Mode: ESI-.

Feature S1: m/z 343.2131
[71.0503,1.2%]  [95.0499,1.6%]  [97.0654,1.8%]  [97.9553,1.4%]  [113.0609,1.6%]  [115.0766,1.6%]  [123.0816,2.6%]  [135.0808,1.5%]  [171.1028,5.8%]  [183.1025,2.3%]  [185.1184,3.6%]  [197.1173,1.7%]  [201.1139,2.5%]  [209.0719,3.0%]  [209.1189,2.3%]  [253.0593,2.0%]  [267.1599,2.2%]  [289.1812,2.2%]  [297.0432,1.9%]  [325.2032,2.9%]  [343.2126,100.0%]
Peaks explained: 325.2032 C18H29O5-, 185.1184 C10H17O3-, 171.1028 C9H15O3-, 123.0816 C8H11O-. The ion is C18H31O6-. It comes off at 506 s. Energy setting: 30.

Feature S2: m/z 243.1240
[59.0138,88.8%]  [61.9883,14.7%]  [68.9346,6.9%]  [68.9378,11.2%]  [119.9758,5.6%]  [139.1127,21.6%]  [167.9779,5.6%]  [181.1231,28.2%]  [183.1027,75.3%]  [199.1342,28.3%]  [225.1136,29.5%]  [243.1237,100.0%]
Main product ions: 183.1027 C10H15O3-, 59.0138 C2H3O2-. The ion is C12H19O5-. It comes off at 512 s. Energy setting: 30.

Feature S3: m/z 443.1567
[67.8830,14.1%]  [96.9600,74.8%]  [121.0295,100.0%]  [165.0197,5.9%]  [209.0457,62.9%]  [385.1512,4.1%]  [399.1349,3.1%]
Not annotated. It comes off at 531 s. Energy setting: 30.

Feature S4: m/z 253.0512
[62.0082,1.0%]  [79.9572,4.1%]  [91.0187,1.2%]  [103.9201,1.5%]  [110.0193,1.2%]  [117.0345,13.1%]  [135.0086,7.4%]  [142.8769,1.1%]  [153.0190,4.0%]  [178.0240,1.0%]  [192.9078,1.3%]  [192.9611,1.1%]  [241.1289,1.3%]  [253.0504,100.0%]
Assigned ions: 153.0190 C7H5O4-, 117.0345 C8H5O-. The ion is C15H9O4-. It comes off at 531 s. Energy setting: 30.

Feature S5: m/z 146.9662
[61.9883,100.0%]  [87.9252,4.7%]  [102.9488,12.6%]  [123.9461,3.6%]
Unassigned. It comes off at 532 s. Energy setting: 30.

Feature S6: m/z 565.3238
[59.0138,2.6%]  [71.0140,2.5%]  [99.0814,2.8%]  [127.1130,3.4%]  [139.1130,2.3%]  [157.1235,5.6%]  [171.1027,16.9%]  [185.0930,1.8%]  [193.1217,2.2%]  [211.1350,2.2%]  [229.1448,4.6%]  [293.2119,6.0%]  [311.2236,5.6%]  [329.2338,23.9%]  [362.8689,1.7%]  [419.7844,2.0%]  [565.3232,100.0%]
Fragments: 329.2338 C18H33O5-, 171.1027 C9H15O3-. C27H49O12-; most likely C27H50O12 as [M-H]-. No structure assigned. It comes off at 591 s. Energy setting: 30.

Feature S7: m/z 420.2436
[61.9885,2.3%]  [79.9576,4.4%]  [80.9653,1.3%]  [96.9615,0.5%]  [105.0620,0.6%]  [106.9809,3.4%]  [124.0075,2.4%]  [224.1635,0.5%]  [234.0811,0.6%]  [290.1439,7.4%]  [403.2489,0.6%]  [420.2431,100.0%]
Fragments: 290.1439 C13H24NO4S-, 106.9809 C2H3O3S-. The ion is C20H38NO6S-. Class: Fatty Acyls. It comes off at 677 s. Energy setting: 30.

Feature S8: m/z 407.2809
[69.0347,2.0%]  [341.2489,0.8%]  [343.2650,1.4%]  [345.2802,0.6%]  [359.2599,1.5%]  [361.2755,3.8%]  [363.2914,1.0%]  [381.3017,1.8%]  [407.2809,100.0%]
Assigned ions: 361.2755 C23H37O3-, 359.2599 C23H35O3-, 343.2650 C23H35O2-, 69.0347 C4H5O-. The ion is C24H39O5-. Class: Steroids and steroid derivatives. It comes off at 681 s. Energy setting: 30.

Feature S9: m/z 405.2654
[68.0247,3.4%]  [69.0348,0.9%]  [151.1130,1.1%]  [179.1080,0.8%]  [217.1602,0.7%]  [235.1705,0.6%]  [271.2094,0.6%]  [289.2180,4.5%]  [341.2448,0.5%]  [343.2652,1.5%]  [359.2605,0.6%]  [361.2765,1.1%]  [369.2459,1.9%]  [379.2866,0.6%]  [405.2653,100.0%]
Fragment formulas: 343.2652 C23H35O2-, 289.2180 C19H29O2-, 217.1602 C15H21O-, 179.1080 C11H15O2-, 151.1130 C10H15O-, 69.0348 C4H5O-. The ion is C24H37O5-. It comes off at 683 s. Energy setting: 30.

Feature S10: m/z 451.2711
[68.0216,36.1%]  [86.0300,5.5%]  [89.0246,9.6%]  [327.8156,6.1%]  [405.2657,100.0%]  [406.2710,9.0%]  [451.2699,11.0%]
Assigned ions: 405.2657 C24H37O5-, 89.0246 C3H5O3-. The ion is C25H39O7-. Class: Steroids and steroid derivatives. It comes off at 683 s. Energy setting: 30.

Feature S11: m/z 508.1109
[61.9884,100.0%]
No confident match or formula. It comes off at 685 s. Energy setting: 30.

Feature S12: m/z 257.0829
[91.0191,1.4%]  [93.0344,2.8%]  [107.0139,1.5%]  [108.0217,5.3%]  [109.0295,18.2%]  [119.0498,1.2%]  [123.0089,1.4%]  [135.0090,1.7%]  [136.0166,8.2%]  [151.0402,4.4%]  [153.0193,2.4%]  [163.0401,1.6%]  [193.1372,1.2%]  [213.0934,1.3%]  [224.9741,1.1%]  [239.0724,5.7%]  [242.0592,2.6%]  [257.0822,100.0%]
Level 3: C15H14O4 | [M-H]- | O-Desmethylangolensin or isomer | CC(C(=O)c1ccc(O)cc1O)c1ccc(O)cc1 The isomer Ononetin (COc1ccc(CC(=O)c2ccc(O)cc2O)cc1) fits about as well. (Phenylpropanoids and polyketides > Alpha-methyldeoxybenzoin flavonoids). It comes off at 691 s. Energy setting: 30.

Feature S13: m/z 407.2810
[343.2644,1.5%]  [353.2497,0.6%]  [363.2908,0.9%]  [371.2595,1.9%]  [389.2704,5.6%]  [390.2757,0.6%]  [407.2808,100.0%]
Fragment formulas: 389.2704 C24H37O4-, 371.2595 C24H35O3-, 343.2644 C23H35O2-. The ion is C24H39O5-. Class: Steroids and steroid derivatives. It comes off at 697 s. Energy setting: 30.

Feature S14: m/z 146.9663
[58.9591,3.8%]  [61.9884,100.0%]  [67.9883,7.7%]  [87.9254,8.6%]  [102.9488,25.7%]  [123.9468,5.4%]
Not annotated. It comes off at 702 s. Energy setting: 30.

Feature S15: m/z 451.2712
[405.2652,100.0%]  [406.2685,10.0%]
The ion is C25H39O7-. Class: Steroids and steroid derivatives. It comes off at 706 s. Energy setting: 30.

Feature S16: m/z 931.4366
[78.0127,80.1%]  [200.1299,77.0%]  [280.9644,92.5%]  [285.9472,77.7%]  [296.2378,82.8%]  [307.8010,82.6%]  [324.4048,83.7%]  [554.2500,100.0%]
Not annotated. It comes off at 708 s. Energy setting: 30.

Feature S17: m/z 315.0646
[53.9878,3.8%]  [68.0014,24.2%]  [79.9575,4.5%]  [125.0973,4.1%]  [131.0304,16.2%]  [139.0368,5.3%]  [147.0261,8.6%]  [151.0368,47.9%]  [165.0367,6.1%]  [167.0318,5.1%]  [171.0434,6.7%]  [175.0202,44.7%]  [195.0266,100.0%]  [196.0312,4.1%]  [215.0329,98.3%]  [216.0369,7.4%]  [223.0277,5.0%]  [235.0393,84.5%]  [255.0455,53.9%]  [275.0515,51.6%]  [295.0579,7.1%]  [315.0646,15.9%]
Not annotated. It comes off at 711 s. Energy setting: 30.

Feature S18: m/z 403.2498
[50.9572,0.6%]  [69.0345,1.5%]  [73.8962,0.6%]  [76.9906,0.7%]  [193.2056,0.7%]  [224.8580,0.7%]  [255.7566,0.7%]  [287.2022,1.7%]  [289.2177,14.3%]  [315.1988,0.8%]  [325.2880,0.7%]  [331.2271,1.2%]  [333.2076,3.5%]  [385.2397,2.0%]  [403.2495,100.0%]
Peaks explained: 385.2397 C24H33O4-, 333.2076 C20H29O4-, 331.2271 C21H31O3-, 289.2177 C19H29O2-, 287.2022 C19H27O2-, 69.0345 C4H5O-. The ion is C24H35O5-. Class: Steroids and steroid derivatives. It comes off at 713 s. Energy setting: 30.

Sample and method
Instrument: Thermo Scientific Q Exactive Plus
MassIVE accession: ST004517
